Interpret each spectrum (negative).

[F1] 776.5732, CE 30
253.2162 | 0.05 <C16H29O2->; 702.5427 | 1.00 <C39H77NO7P- (loss of C3H6O2)>; 776.5629 | 0.06
ID: C42H83NO9P-; most likely C40H80NO7P as [M+CH3COO]-. No structure assigned. Likely class: Glycerophospholipids. Confidence 0.92. RT 2.4 min.

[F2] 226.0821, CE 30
41.9989 | 0.27 <CNO->; 61.9881 | 1.00; 84.0067 | 0.10; 93.0428 | 0.18; 102.0164 | 0.10
142.9996 | 0.19
ID: Ion formula C9H12N3O4-; adduct and structure open. Confidence 0.96. RT 3.3 min.

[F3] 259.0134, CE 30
79.9593 | 0.02; 96.9593 | 1.00 <HO4S->; 138.9705 | 0.04; 168.9909 | 0.02; 259.0115 | 0.20 <C6H11O9S- precursor>
ID: C6H11O9S-; most likely C6H12O9S as [M-H]-. No structure assigned. Confidence 0.98. RT 4.0 min.
Structure candidates for C6H12O9S [M-H]-, most likely first: galactose 6-sulfate, O=S(=O)(O)OCC1OC(O)C(O)C(O)C1O: 43%; glucose 6-sulfate, O=CC(O)C(O)C(O)C(O)COS(=O)(=O)O: 13%; 4-(Hydrogen sulfate)-galactopyranose, O=S(=O)(O)OC1C(CO)OC(O)C(O)C1O: 7%; 3-O-sulfo-galactopyranose, O=S(=O)(O)OC1C(O)C(O)OC(CO)C1O: 5%; O=S(=O)(O)OCC1OC(O)(CO)C(O)C1O: 5%; other: 27%

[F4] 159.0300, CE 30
59.0143 | 1.00 <C2H3O2->; 71.0320 | 0.05; 116.9205 | 0.02
ID: C6H7O5-; most likely C6H8O5 as [M-H]-. No structure assigned. Confidence 0.97. RT 4.3 min.
Structure candidates for C6H8O5 [M-H]-, most likely first: 2-oxoadipate, O=C(O)CCCC(=O)C(=O)O: 15%; (3-hydroxy-5-oxooxolan-2-yl) acetate, CC(=O)OC1OC(=O)CC1O: 5%; other: 80%

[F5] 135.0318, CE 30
64.0068 | 0.03; 65.0149 | 0.60 <C3HN2- (loss of C2H2N2O)>; 66.0106 | 0.21; 68.0244 | 0.03; 92.0242 | 1.00 <C4H2N3- (loss of HNCO)>
93.0291 | 0.09; 99.9270 | 0.29; 107.0356 | 0.05 <C4H3N4- (loss of CO)>; 108.0342 | 0.04; 133.0184 | 0.07
ID: C5H3N4O-; most likely C5H4N4O as [M-H]-. No structure assigned. Likely class: Imidazopyrimidines. Confidence 0.97. RT 2.7 min.
Structure candidates for C5H4N4O [M-H]-, most likely first: Hypoxanthine, Oc1ncnc2nc[nH]c12: 25%; Allopurinol, Oc1ncnc2n[nH]cc12: 16%; 2-Hydroxypurine, O=c1ncc2[nH]cnc2[nH]1: 5%; other: 54%

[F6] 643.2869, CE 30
152.9943 | 0.04; 241.0113 | 0.02 <C6H10O8P->; 283.2370 | 0.01; 315.0437 | 0.04; 327.2307 | 0.03
641.2493 | 0.01; 643.2876 | 1.00 <C31H48O12P- precursor>
ID: LPI 22:6, C31H49O12P, [M-H]-; lysophosphatidylinositol by its class-specific fragments. RT 3.7 min.

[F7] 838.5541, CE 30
283.2620 | 0.01; 419.2537 | 0.02 <C21H40O6P->; 437.2657 | 0.01 <C21H42O7P->; 467.2486 | 0.01; 751.5249 | 0.31 <C43H76O8P- (loss of C3H5NO2)>
835.8895 | 0.01; 838.5574 | 1.00 <C46H81NO10P- precursor>
ID: Ion formula C46H81NO10P-; adduct and structure open. Likely class: Glycerophospholipids. Confidence 0.99. RT 3.0 min.

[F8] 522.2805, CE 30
78.9592 | 0.02; 152.9949 | 0.52 <C3H6O5P->; 171.0052 | 0.02; 435.2513 | 1.00 <C21H40O7P- (loss of C3H5NO2)>; 522.2811 | 0.07 <C24H45NO9P- precursor>
ID: [M-H]- of LPS 18:1, C24H46NO9P. Confidence 0.91. RT 3.8 min.

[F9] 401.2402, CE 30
73.0416 | 0.18 <C2H5N2O->; 74.0251 | 0.17 <C2H4NO2->; 169.0954 | 0.10; 186.1259 | 0.25; 208.1331 | 0.13 <C12H18NO2->
256.2020 | 0.27 <C13H26N3O2->; 313.2215 | 0.25; 357.2153 | 1.00 <C16H29N4O5- (loss of C2H4O)>; 383.0342 | 0.13; 401.2387 | 0.13 <C18H33N4O6- precursor>
ID: C18H33N4O6-; most likely C18H34N4O6 as [M-H]-. No structure assigned. Confidence 0.97. RT 4.0 min.

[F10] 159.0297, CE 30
61.9869 | 0.18; 61.9923 | 0.07; 69.0351 | 0.16 <C4H5O- (loss of C2H2O4)>; 71.0166 | 0.07; 97.0290 | 1.00 <C5H5O2- (loss of CH2O3)>
116.9269 | 0.09
ID: Ion formula C6H7O5-; adduct and structure open. Confidence 1.00. RT 2.8 min.

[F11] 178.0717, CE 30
58.0074 | 0.08; 59.0135 | 0.17 <C2H3O2->; 60.0175 | 0.02; 60.9934 | 1.00 <CHO3->; 61.0195 | 0.13
ID: Ion formula C6H12NO5-; adduct and structure open. Confidence 0.99. RT 4.3 min.

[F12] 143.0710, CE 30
55.0192 | 0.42 <C3H3O- (loss of C4H8O2)>; 59.0130 | 0.07 <C2H3O2- (loss of C5H8O)>; 69.0347 | 0.43 <C4H5O- (loss of C3H6O2)>; 71.0505 | 1.00 <C4H7O- (loss of C3H4O2)>
ID: Ion formula C7H11O3-; adduct and structure open. Confidence 1.00. RT 3.1 min.

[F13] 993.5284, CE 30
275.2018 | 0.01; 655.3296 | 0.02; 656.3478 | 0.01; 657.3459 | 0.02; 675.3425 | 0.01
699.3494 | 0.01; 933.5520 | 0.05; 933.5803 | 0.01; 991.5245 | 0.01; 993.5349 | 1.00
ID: Unassigned. RT 2.4 min.

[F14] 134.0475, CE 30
41.0156 | 0.02; 65.0149 | 0.22 <C3HN2- (loss of C2H3N3)>; 68.0260 | 0.04; 92.0256 | 0.45 <C4H2N3- (loss of CH2N2)>; 107.0368 | 1.00 <C4H3N4- (loss of HCN)>
134.0475 | 0.80 <C5H4N5- precursor>
ID: Neutral formula C5H5N5 ([M-H]-); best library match Adenine, SMILES Nc1ncnc2[nH]cnc12. RT 2.6 min.

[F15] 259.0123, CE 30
59.0170 | 0.15; 96.9604 | 1.00 <HO4S->; 159.0149 | 0.10 <C2H7O8- (loss of C4H4OS)>; 172.9638 | 0.05; 198.9540 | 0.14 <C3H3O8S- (loss of C3H8O)>
199.1689 | 0.17; 259.0118 | 0.16 <C6H11O9S- precursor>
ID: C6H11O9S-; most likely C6H12O9S as [M-H]-. No structure assigned. Confidence 0.94. RT 4.6 min.
Structure candidates for C6H12O9S [M-H]-, most likely first: galactose 6-sulfate, O=S(=O)(O)OCC1OC(O)C(O)C(O)C1O: 15%; 4-(Hydrogen sulfate)-galactopyranose, O=S(=O)(O)OC1C(CO)OC(O)C(O)C1O: 5%; glucose 6-sulfate, O=CC(O)C(O)C(O)C(O)COS(=O)(=O)O: 4%; 3-O-sulfo-galactopyranose, O=S(=O)(O)OC1C(O)C(O)OC(CO)C1O: 3%; O=S(=O)(O)OC1OC(CO)C(O)C(O)C1O: 3%; other: 70%

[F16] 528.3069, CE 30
196.0395 | 0.06; 214.0463 | 0.04; 287.2731 | 0.02; 331.2642 | 1.00 <C22H35O2->; 423.2852 | 0.05 <C21H44O6P->
454.2877 | 0.02; 478.3065 | 0.02; 528.3006 | 0.28
ID: Lipid: LPE 22:4 (C27H48NO7P, [M-H]-). RT 3.1 min.

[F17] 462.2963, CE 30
78.9595 | 0.03 <O3P->; 140.0108 | 0.07 <C2H7NO4P->; 196.0377 | 0.17 <C5H11NO5P->; 265.2522 | 0.08 <C18H33O->; 401.2430 | 0.05 <C21H38O5P- (loss of C2H7NO)>
462.2983 | 1.00 <C23H45NO6P- precursor>
ID: Ion formula C23H45NO6P-; adduct and structure open. Likely class: Glycerophospholipids. Confidence 0.99. RT 3.0 min.

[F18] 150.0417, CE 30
41.0171 | 0.03; 42.0008 | 0.03; 61.9900 | 0.03; 66.0106 | 1.00; 78.0072 | 0.03
105.0228 | 0.06; 108.0200 | 0.07 <C4H2N3O- (loss of CH2N2)>; 114.9365 | 0.08; 133.0160 | 0.41
ID: [M-H]- of C5H5N5O. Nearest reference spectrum guanine, Nc1nc2nc[nH]c2c(=O)[nH]1; the fit is partial, so an isomer is as likely. (Organoheterocyclic compounds > Imidazopyrimidines). RT 3.6 min.

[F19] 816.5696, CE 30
279.2304 | 0.05; 742.5381 | 1.00 <C41H77NO8P- (loss of C3H6O2)>; 784.5506 | 0.05 <C43H79NO9P- (loss of CH4O)>; 816.5764 | 0.23 <C44H83NO10P- precursor>
ID: [M+CH3COO]- of PC 34:2, C42H80NO8P. Confidence 0.94. RT 2.4 min.

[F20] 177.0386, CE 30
43.0196 | 0.18 <C2H3O->; 59.0135 | 0.31 <C2H3O2->; 59.0176 | 0.10; 73.0289 | 1.00 <C3H5O2->; 75.0081 | 0.17 <C2H3O3->
ID: Ion formula C6H9O6-; adduct and structure open. Confidence 0.99. RT 3.8 min.

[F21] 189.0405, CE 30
41.0039 | 0.06 <C2HO->; 58.0070 | 0.11; 68.9987 | 0.14 <C3HO2->; 71.0135 | 0.08 <C3H3O2->; 73.0314 | 0.09
86.0001 | 0.49; 97.9998 | 0.12 <C4H2O3-•>; 99.0078 | 1.00 <C4H3O3- (loss of C3H6O3)>; 113.9955 | 0.26 <C4H2O4-•>; 129.0193 | 0.49 <C5H5O4- (loss of C2H4O2)>
ID: Ion formula C7H9O6-; adduct and structure open. Confidence 0.91. RT 3.6 min.

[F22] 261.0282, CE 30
89.0241 | 0.02; 96.9600 | 1.00 <HO4S->; 101.0246 | 0.03; 181.0722 | 0.06 <C6H13O6- (loss of SO3)>; 261.0293 | 0.36 <C6H13O9S- precursor>
ID: C6H13O9S-; most likely C6H14O9S as [M-H]-. No structure assigned. Likely class: Organic sulfuric acids and derivatives. Confidence 1.00. RT 3.6 min.
Structure candidates for C6H14O9S [M-H]-, most likely first: O=S(=O)(O)OCC(O)C(O)C(O)C(O)CO (in silico): 11%; other: 89%

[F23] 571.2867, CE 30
152.9960 | 0.02 <C3H6O5P->; 241.0130 | 0.02; 255.2315 | 0.05 <C16H31O2->; 315.0457 | 0.02; 391.2297 | 0.02
509.2936 | 0.01; 527.3228 | 0.01; 569.4872 | 0.01; 571.2865 | 1.00 <C25H48O12P- precursor>
ID: Fragments are those of a lysophosphatidylinositol. Mass fits LPI 16:0, C25H49O12P, as [M-H]-. RT 4.0 min.

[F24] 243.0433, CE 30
59.0138 | 0.12 <C2H3O2->; 61.9879 | 1.00; 74.9910 | 0.39 <C2H3OS->; 84.0434 | 0.10; 96.0445 | 0.12 <C5H6NO->
136.0392 | 0.04 <C7H6NO2->; 138.0536 | 0.17; 151.0323 | 0.04 <C7H7N2S- (loss of C2H4O4)>; 172.0393 | 0.07; 216.0310 | 0.13
ID: Ion formula C9H11N2O4S-; adduct and structure open. Likely class: Carboxylic acids and derivatives. Confidence 0.95. RT 3.5 min.

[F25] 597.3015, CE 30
152.9966 | 0.01 <C3H6O5P->; 241.0093 | 0.01; 258.1431 | 0.01; 281.2471 | 0.03 <C18H33O2->; 315.0497 | 0.01
417.2352 | 0.02; 482.2646 | 0.01; 597.3068 | 1.00 <C27H50O12P- precursor>
ID: lysophosphatidylinositol; LPI 18:1; C27H51O12P; [M-H]-. RT 3.9 min.

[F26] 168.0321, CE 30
79.9579 | 0.36; 96.9609 | 1.00 <HO4S- (loss of C4H9N)>; 132.8752 | 0.07
ID: C4H10NO4S-; most likely C4H11NO4S as [M-H]-. No structure assigned. Likely class: Organic sulfuric acids and derivatives. Confidence 1.00. RT 2.4 min.
Structure candidates for C4H11NO4S [M-H]-, most likely first: [2-(dimethylamino)ethoxy]sulfonic acid, CN(C)CCOS(=O)(=O)O: 18%; 2-(ethylamino)ethyl hydrogen sulfate, CCNCCOS(=O)(=O)O: 7%; (2-amino-2-methylpropyl) hydrogen sulfate, CC(C)(N)COS(=O)(=O)O: 3%; other: 72%

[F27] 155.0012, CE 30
59.0143 | 0.52 <C2H3O2- (loss of CH4O3S)>; 76.9692 | 0.04; 79.9571 | 1.00; 80.9654 | 0.02; 94.9800 | 0.32 <CH3O3S- (loss of C2H4O2)>
136.9939 | 0.02; 155.0020 | 0.04 <C3H7O5S- precursor>
ID: Ion formula C3H7O5S-; adduct and structure open. Likely class: Organic sulfonic acids and derivatives. Confidence 1.00. RT 3.4 min.

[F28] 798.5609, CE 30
275.2017 | 0.07 <C18H27O2->; 724.5293 | 1.00; 738.5049 | 0.02; 798.5613 | 0.06 <C42H82NNaO9P- precursor>
ID: Ion formula C42H82NNaO9P-; adduct and structure open. This ion alone may not settle the call. Confidence 0.90. RT 2.3 min.

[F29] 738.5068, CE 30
255.2297 | 0.03; 275.2015 | 0.14 <C18H27O2->; 303.2328 | 0.04 <C20H31O2->; 319.2186 | 0.02; 378.2383 | 0.01 <C18H37NO5P->
480.3112 | 0.03 <C23H47NO7P->; 555.2777 | 0.03; 664.4437 | 0.02 <C38H65O7P-•>; 688.5260 | 0.01; 738.5070 | 1.00 <C41H73NO8P- precursor>
ID: C41H73NO8P-; most likely C41H74NO8P as [M-H]-. No structure assigned. Likely class: Glycerophospholipids. Confidence 1.00. RT 2.4 min.

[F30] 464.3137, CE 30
78.9591 | 0.02 <O3P->; 140.0123 | 0.05 <C2H7NO4P->; 196.0381 | 0.14 <C5H11NO5P->; 267.2695 | 0.07 <C18H35O->; 403.2623 | 0.05 <C21H40O5P- (loss of C2H7NO)>
464.3152 | 1.00 <C23H47NO6P- precursor>
ID: Ion formula C23H47NO6P-; adduct and structure open. Likely class: Glycerophospholipids. Confidence 1.00. RT 3.0 min.

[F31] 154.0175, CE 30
79.9585 | 1.00; 80.9652 | 0.04 <HO3S- (loss of C3H7NO)>; 154.0194 | 0.06 <C3H8NO4S- precursor>
ID: C3H8NO4S-; most likely C3H9NO4S as [M-H]-. No structure assigned. Likely class: Organic sulfonic acids and derivatives. Confidence 1.00. RT 4.7 min.

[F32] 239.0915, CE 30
44.9976 | 0.05 <CHO2->; 59.0139 | 1.00 <C2H3O2->; 61.9905 | 0.08; 71.0137 | 0.28 <C3H3O2->; 89.0235 | 0.06 <C3H5O3->
101.0245 | 0.05 <C4H5O3->; 113.0243 | 0.05 <C5H5O3->; 160.9579 | 0.23; 207.0450 | 0.05; 223.0378 | 0.05
ID: Tentative composition C12H15O5-. Confidence 0.83. RT 3.1 min.

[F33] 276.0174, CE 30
59.0161 | 0.23; 79.9575 | 0.05; 122.0383 | 0.05; 134.0602 | 0.09 <C8H8NO->; 135.0455 | 1.00 <C8H7O2->
152.0766 | 0.10; 179.0324 | 0.22; 196.0622 | 0.79 <C9H10NO4- (loss of SO3)>; 214.9844 | 0.40; 215.0101 | 0.12
ID: C9H10NO7S-; most likely C9H11NO7S as [M-H]-. No structure assigned. Confidence 0.93. RT 4.6 min.
Structure candidates for C9H11NO7S [M-H]-, most likely first: DOPA sulfate, NC(Cc1ccc(O)c(OS(=O)(=O)O)c1)C(=O)O: 17%; other: 83%

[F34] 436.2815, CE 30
78.9593 | 0.05 <O3P->; 140.0121 | 0.10 <C2H7NO4P->; 152.9961 | 0.01; 196.0380 | 0.23 <C5H11NO5P->; 239.2383 | 0.13 <C16H31O->
375.2299 | 0.07 <C19H36O5P- (loss of C2H7NO)>; 393.2378 | 0.01; 436.2834 | 1.00 <C21H43NO6P- precursor>
ID: Ion formula C21H43NO6P-; adduct and structure open. Likely class: Glycerophospholipids. Confidence 1.00. RT 3.1 min.

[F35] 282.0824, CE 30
59.0164 | 0.32; 61.9888 | 0.16; 100.0377 | 0.20; 108.0184 | 0.26; 108.0279 | 0.05
133.0197 | 0.09; 150.0438 | 1.00 <C7H6N2O2-•>
ID: Ion formula C10H12N5O5-; adduct and structure open. Confidence 0.99. RT 4.2 min.

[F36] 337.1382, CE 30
88.0399 | 0.87 <C3H6NO2->; 101.0712 | 0.31 <C4H9N2O->; 127.0483 | 0.31; 145.0615 | 0.36 <C5H9N2O3->; 157.0600 | 0.45
160.0738 | 0.17; 186.0544 | 1.00 <C8H10O5-•>; 204.0651 | 0.41 <C11H10NO3->; 231.1101 | 0.64; 293.1138 | 0.55 <C14H17N2O5- (loss of C2H4O)>
ID: C16H21N2O6-; most likely C16H22N2O6 as [M-H]-. No structure assigned. Confidence 0.97. RT 3.0 min.
Structure candidates for C16H22N2O6 [M-H]-, most likely first: CC(NC(=O)C(NC(=O)C(O)Cc1ccccc1)C(C)O)C(=O)O (in silico): 19%; other: 81%

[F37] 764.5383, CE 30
227.1973 | 0.06; 255.2292 | 0.06; 688.4807 | 0.02; 690.5067 | 1.00 <C37H73NO8P- (loss of C3H6O2)>; 714.4963 | 0.02
764.5289 | 0.12
ID: [M+CH3COO]- of PC 30:0, C38H76NO8P. Confidence 0.96. RT 2.4 min.

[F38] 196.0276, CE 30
59.0139 | 0.42 <C2H3O2->; 79.9575 | 1.00; 80.9657 | 0.38 <HO3S->; 90.0605 | 0.02; 100.0395 | 0.03
136.9917 | 0.63 <C3H5O4S- (loss of C2H5NO)>; 154.0199 | 0.10; 177.8971 | 0.06; 178.0191 | 0.04 <C5H8NO4S- (loss of H2O)>; 196.0258 | 0.32
ID: C5H10NO5S-; most likely C5H11NO5S as [M-H]-. No structure assigned. Likely class: Organic sulfonic acids and derivatives. Confidence 1.00. RT 3.6 min.
Structure candidates for C5H11NO5S [M-H]-, most likely first: CC(=O)NC(CO)CS(=O)(=O)O (in silico): 6%; 3-[acetyl(hydroxy)amino]propane-1-sulfonic acid, CC(=O)N(O)CCCS(=O)(=O)O: 5%; other: 89%

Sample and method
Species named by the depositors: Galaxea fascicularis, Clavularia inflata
Acquired on: ABI Sciex 6600 TripleTOF
Time: 72 h
Method: HILIC, negative mode
Material: whole coral holobiont
Treatment: control (27 °C)
Run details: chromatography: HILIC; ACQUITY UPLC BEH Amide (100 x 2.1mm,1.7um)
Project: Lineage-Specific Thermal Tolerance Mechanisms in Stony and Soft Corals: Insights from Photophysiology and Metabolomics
